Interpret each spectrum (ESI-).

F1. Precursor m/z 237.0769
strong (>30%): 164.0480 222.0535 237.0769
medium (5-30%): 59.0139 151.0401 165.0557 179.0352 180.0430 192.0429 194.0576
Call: The ion is C12H13O5-. Collision energy 27.5.
Peaks:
  59.0139 = C2H3O2- loss of C10H10O3
  151.0401 = C8H7O3- loss of C4H6O2
  164.0480 = C9H8O3-•
  165.0557 = C9H9O3- loss of C3H4O2
  179.0352 = C9H7O4- loss of C3H6O
  180.0430 = C9H8O4-•
  192.0429 = C10H8O4-•
  222.0535 = C11H10O5-•
  237.0769 = precursor

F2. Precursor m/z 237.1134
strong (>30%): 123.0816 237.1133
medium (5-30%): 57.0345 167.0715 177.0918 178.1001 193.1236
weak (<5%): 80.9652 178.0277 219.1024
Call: Likely formula C13H18O4 ([M-H]-, ion C13H17O4-). Collision energy 27.5.
Peaks:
  57.0345 = C3H5O- loss of C10H12O3
  123.0816 = C8H11O- loss of C5H6O3
  167.0715 = C9H11O3- loss of C4H6O
  177.0918 = C11H13O2- loss of C2H4O2
  178.1001 = C11H14O2-•
  193.1236 = C12H17O2- loss of CO2
  219.1024 = C13H15O3- loss of H2O
  237.1133 = precursor

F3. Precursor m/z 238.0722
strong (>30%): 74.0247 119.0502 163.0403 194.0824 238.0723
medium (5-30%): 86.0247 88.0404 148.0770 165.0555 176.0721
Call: 2-(carboxymethylamino)-3-(4-hydroxyphenyl)propanoic acid, O=C(O)CNC(Cc1ccc(O)cc1)C(=O)O; C11H13NO5, [M-H]-. No standard was run. Class: Carboxylic acids and derivatives. Collision energy 27.5.
Structure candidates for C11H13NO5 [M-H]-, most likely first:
  2-(carboxymethylamino)-3-(4-hydroxyphenyl)propanoic acid, O=C(O)CNC(Cc1ccc(O)cc1)C(=O)O: 0.96
  something else: 0.04
Peaks:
  74.0247 = C2H4NO2- glycinate
  86.0247 = C3H4NO2- loss of C8H8O3
  88.0404 = C3H6NO2- loss of C8H6O3
  119.0502 = C8H7O- loss of C3H5NO4
  148.0770 = C9H10NO- loss of C2H2O4
  163.0403 = C9H7O3- (piece *C(Cc1ccc(O)cc1)C(=O)O)
  165.0555 = C9H9O3- (piece *C(Cc1ccc(O)cc1)C(=O)O)
  176.0721 = C10H10NO2- loss of CH2O3
  194.0824 = C10H12NO3- loss of CO2
  238.0723 = precursor

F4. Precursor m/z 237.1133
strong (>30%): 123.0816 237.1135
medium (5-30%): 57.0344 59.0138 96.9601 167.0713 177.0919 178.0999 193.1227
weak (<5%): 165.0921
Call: Likely formula C13H18O4 ([M-H]-, ion C13H17O4-). Collision energy 27.5.
Peaks:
  57.0344 = C3H5O- loss of C10H12O3
  59.0138 = C2H3O2- loss of C11H14O2
  123.0816 = C8H11O- loss of C5H6O3
  167.0713 = C9H11O3- loss of C4H6O
  177.0919 = C11H13O2- loss of C2H4O2
  178.0999 = C11H14O2-•
  193.1227 = C12H17O2- loss of CO2
  237.1135 = precursor

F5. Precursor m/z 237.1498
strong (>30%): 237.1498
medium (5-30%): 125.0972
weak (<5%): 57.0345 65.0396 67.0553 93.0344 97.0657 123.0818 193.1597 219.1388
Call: The ion is C14H21O3-. Collision energy 27.5.
Peaks:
  57.0345 = C3H5O- loss of C11H16O2
  65.0396 = C5H5- loss of C9H16O3
  67.0553 = C5H7- loss of C9H14O3
  93.0344 = C6H5O- loss of C8H16O2
  97.0657 = C6H9O- loss of C8H12O2
  123.0818 = C8H11O- loss of C6H10O2
  125.0972 = C8H13O- loss of C6H8O2
  193.1597 = C13H21O- loss of CO2
  219.1388 = C14H19O2- loss of H2O
  237.1498 = precursor

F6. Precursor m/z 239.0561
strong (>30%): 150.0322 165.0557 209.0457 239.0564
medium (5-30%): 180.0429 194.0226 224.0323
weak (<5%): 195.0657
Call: Likely formula C11H12O6 ([M-H]-, ion C11H11O6-). Class: Organooxygen compounds. Collision energy 27.5.
Peaks:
  150.0322 = C8H6O3-•
  165.0557 = C9H9O3- loss of C2H2O3
  180.0429 = C9H8O4-•
  209.0457 = C10H9O5- loss of CH2O
  239.0564 = precursor

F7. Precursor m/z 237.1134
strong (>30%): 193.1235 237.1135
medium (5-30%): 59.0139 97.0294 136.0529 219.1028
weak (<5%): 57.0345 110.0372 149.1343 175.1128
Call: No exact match. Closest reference: 2,4-dihydroxy-3,5,6-trimethylbenzoic acid, Cc1c(C)c(C(=O)O)c(O)c(C)c1O ([M-H]- 195.0663), shifted by +42.0470 (+C3H6). 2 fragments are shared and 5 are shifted. So [M-H]- of C13H18O4. The scaffold is a hypothesis. Collision energy 27.5.
Peaks:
  136.0529 = C8H8O2-•
  149.1343 = C11H17- loss of C2O4
  175.1128 = C12H15O- loss of CH2O3
  193.1235 = C12H17O2- loss of CO2
  219.1028 = C13H15O3- loss of H2O
  237.1135 = precursor

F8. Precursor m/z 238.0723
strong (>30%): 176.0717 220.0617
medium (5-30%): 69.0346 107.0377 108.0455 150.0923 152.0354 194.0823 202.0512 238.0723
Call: Likely formula C11H13NO5 ([M-H]-, ion C11H12NO5-). Collision energy 27.5.
Peaks:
  69.0346 = C4H5O- loss of C7H7NO4
  107.0377 = C6H5NO-•
  108.0455 = C6H6NO- loss of C5H6O4
  150.0923 = C9H12NO- loss of C2O4
  152.0354 = C7H6NO3- loss of C4H6O2
  176.0717 = C10H10NO2- loss of CH2O3
  194.0823 = C10H12NO3- loss of CO2
  202.0512 = C11H8NO3- loss of 2 H2O
  220.0617 = C11H10NO4- loss of H2O
  238.0723 = precursor

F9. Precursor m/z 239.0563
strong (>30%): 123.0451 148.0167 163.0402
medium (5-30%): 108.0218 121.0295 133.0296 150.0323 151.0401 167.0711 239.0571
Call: Likely formula C11H12O6 ([M-H]-, ion C11H11O6-). Collision energy 27.5.
Peaks:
  108.0218 = C6H4O2-•
  121.0295 = C7H5O2- loss of C4H6O4
  123.0451 = C7H7O2- loss of C4H4O4
  133.0296 = C8H5O2- loss of C3H6O4
  150.0323 = C8H6O3-•
  151.0401 = C8H7O3- loss of C3H4O3
  163.0402 = C9H7O3- loss of C2H4O3
  167.0711 = C9H11O3- loss of C2O3
  239.0571 = precursor

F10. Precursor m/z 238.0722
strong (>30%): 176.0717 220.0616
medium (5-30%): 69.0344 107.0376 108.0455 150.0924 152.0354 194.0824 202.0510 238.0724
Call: Likely formula C11H13NO5 ([M-H]-, ion C11H12NO5-). Collision energy 27.5.
Peaks:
  69.0344 = C4H5O- loss of C7H7NO4
  107.0376 = C6H5NO-•
  108.0455 = C6H6NO- loss of C5H6O4
  150.0924 = C9H12NO- loss of C2O4
  152.0354 = C7H6NO3- loss of C4H6O2
  176.0717 = C10H10NO2- loss of CH2O3
  194.0824 = C10H12NO3- loss of CO2
  202.0510 = C11H8NO3- loss of 2 H2O
  220.0616 = C11H10NO4- loss of H2O
  238.0724 = precursor

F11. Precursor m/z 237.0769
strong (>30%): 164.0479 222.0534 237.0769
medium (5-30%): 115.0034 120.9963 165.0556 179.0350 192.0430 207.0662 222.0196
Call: The ion is C12H13O5-. Collision energy 27.5.
Peaks:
  115.0034 = C4H3O4- loss of C8H10O
  164.0479 = C9H8O3-•
  165.0556 = C9H9O3- loss of C3H4O2
  179.0350 = C9H7O4- loss of C3H6O
  192.0430 = C10H8O4-•
  207.0662 = C11H11O4- loss of CH2O
  222.0534 = C11H10O5-•
  237.0769 = precursor

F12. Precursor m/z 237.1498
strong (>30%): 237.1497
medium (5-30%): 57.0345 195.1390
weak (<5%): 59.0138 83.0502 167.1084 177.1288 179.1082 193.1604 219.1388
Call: The ion is C14H21O3-. Collision energy 27.5.
Peaks:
  57.0345 = C3H5O- loss of C11H16O2
  59.0138 = C2H3O2- loss of C12H18O
  83.0502 = C5H7O- loss of C9H14O2
  167.1084 = C10H15O2- loss of C4H6O
  177.1288 = C12H17O- loss of C2H4O2
  179.1082 = C11H15O2- loss of C3H6O
  193.1604 = C13H21O- loss of CO2
  195.1390 = C12H19O2- loss of C2H2O
  219.1388 = C14H19O2- loss of H2O
  237.1497 = precursor

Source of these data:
Source given for the study: Coptis chinensis
Instrument: Q Exactive
Title: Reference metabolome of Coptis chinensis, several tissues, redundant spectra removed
